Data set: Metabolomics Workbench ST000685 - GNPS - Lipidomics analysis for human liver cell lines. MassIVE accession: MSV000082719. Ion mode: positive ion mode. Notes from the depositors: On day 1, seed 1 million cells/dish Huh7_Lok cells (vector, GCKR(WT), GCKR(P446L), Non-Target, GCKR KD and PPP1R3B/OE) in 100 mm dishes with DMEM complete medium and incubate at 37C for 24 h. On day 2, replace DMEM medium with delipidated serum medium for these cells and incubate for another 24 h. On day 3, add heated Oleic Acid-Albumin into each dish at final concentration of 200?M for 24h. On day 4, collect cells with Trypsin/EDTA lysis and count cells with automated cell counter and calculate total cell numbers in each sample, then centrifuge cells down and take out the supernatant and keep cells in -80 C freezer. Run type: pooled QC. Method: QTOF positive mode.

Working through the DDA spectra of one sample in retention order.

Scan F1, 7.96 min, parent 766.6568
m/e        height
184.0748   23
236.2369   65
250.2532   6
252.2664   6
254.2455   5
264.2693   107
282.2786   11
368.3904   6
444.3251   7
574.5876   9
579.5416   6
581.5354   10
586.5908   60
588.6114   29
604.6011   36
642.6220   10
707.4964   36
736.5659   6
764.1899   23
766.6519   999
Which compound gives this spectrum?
C46H88NO7+; most likely C46H89NO8 as [M+H-H2O]+. No structure assigned.
Fragment ions: m/z 184.0748 C12H10NO+; m/z 236.2369 C16H30N+; m/z 250.2532 C17H32N+; m/z 252.2664 C17H34N+; m/z 254.2455 C16H32NO+; m/z 264.2693 C18H34N+; m/z 282.2786 C18H36NO+; m/z 368.3904 C24H50NO+; m/z 574.5876 C39H76NO+ loss of C7H12O6; m/z 586.5908 C40H76NO+ loss of C6H12O6; m/z 604.6011 C40H78NO2+ loss of C6H10O5; m/z 642.6220 C43H80NO2+ loss of C3H8O5; m/z 766.6519 C46H88NO7+ precursor

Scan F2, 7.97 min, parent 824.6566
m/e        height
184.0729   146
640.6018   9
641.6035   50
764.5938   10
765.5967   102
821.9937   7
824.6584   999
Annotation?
Lipid: PC O-40:4 (C48H90NO7P, [M+H]+). Sum composition; the individual chains are not resolved.
Fragment ions: m/z 184.0729 C5H15NO4P+; m/z 640.6018 C43H78NO2+ loss of C5H13O5P; m/z 764.5938 C45H83NO6P+ loss of C3H8O; m/z 765.5967 C45H84NO6P+•; m/z 824.6584 C48H91NO7P+ precursor

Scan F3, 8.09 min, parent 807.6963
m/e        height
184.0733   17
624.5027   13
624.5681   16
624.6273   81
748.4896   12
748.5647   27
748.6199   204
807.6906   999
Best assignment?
Unknown.

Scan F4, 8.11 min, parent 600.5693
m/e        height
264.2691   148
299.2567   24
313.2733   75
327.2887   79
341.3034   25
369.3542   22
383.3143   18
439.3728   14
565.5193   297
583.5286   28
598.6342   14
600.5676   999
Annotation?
Cer 18:1;O2/22:2, C40H75NO3, [M+H-H2O]+; ceramide by its class-specific fragments.
Fragment ions: m/z 264.2691 C18H34N+; m/z 600.5676 C40H74NO2+ precursor

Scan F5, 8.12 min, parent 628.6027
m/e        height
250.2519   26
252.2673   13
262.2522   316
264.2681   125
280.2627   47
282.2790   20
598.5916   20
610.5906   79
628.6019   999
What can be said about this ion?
The ion is C42H78NO2+.
Fragment ions: m/z 250.2519 C17H32N+; m/z 252.2673 C17H34N+; m/z 262.2522 C18H32N+; m/z 264.2681 C18H34N+; m/z 280.2627 C18H34NO+; m/z 282.2790 C18H36NO+; m/z 598.5916 C41H76NO+ loss of CH2O; m/z 610.5906 C42H76NO+ loss of H2O; m/z 628.6019 C42H78NO2+ precursor

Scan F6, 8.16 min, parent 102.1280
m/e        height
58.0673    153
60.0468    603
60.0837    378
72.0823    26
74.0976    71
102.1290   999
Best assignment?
No annotation.

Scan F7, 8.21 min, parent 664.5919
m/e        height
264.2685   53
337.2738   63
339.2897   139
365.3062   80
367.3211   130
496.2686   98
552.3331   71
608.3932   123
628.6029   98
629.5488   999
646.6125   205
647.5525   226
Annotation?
C41H78NO5+; most likely C41H74O5 as [M+NH4]+. No structure assigned. Class: Glycerolipids.
Fragment ions: m/z 264.2685 C18H34N+; m/z 337.2738 C21H37O3+; m/z 339.2897 C21H39O3+; m/z 365.3062 C23H41O3+; m/z 367.3211 C23H43O3+; m/z 629.5488 C41H73O4+ loss of H2O + NH3

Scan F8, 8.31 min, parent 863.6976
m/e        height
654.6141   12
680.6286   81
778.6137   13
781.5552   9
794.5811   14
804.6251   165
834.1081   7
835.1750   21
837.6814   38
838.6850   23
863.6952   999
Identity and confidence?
Lipid SM 44:2;O2 (C49H97N2O6P, [M+Na]+); chains and positions are not fixed.
Fragment ions: m/z 804.6251 C46H88NNaO6P+ loss of C3H9N; m/z 863.6952 C49H97N2NaO6P+ precursor
